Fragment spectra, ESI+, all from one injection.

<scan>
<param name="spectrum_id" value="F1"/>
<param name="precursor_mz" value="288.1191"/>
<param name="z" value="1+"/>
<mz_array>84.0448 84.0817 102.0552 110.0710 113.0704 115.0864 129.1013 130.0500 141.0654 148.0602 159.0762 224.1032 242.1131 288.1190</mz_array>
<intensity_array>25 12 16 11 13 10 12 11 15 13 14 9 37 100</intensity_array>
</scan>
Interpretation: Likely formula C11H17N3O6 ([M+H]+, ion C11H18N3O6+). Confidence 0.73. RT = 1.0 min.
Structure candidates for C11H17N3O6 [M+H]+, most likely first: 0.32 2-[(2-oxopiperidin-3-yl)carbamoylamino]pentanedioic acid, O=C(O)CCC(NC(=O)NC1CCCNC1=O)C(=O)O | 0.68 other
Peak formulas, by exact mass: m/z 84.0448 C4H6NO+ | m/z 102.0552 C4H8NO2+ | m/z 110.0710 C5H8N3+ | m/z 113.0704 C5H9N2O+ | m/z 115.0864 C5H11N2O+ | m/z 129.1013 C6H13N2O+ | m/z 130.0500 C5H8NO3+ | m/z 141.0654 C6H9N2O2+ | m/z 148.0602 C5H10NO4+ | m/z 159.0762 C6H11N2O3+ | m/z 224.1032 C10H14N3O3+ (loss of CH2O2 + H2O) | m/z 242.1131 C10H16N3O4+ (loss of CH2O2) | m/z 288.1190 precursor

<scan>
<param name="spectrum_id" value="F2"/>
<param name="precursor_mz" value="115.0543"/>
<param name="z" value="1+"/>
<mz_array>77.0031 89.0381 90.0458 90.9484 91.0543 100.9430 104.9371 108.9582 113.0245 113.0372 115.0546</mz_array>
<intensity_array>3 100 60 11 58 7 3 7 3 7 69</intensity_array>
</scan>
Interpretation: Ion formula C9H7+; adduct and structure open. Possibly formed in the source. Confidence 0.91. RT = 2.1 min.
Peak formulas, by exact mass: m/z 89.0381 C7H5+ (loss of C2H2) | m/z 90.0458 C7H6+• | m/z 115.0546 precursor

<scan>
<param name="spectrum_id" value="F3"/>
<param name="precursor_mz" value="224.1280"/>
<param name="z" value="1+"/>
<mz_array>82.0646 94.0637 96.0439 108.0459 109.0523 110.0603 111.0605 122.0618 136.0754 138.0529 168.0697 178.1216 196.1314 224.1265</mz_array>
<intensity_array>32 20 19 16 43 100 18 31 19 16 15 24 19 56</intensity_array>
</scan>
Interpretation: Ion formula C12H18NO3+; adduct and structure open. Confidence 0.99. RT = 3.3 min.
Peak formulas, by exact mass: m/z 82.0646 C5H8N+ | m/z 96.0439 C5H6NO+ | m/z 109.0523 C6H7NO+• | m/z 110.0603 C6H8NO+ | m/z 136.0754 C8H10NO+ (loss of C4H8O2) | m/z 178.1216 C11H16NO+ (loss of CH2O2) | m/z 224.1265 precursor

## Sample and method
Mass spectrometer: maXis
Preparation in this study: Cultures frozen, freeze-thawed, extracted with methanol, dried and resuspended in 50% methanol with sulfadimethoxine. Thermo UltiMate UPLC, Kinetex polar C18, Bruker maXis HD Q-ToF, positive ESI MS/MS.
Run type: medium control
Time: 72 h anaerobic incubation
Method: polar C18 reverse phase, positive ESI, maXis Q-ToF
Extract: methanol
Study: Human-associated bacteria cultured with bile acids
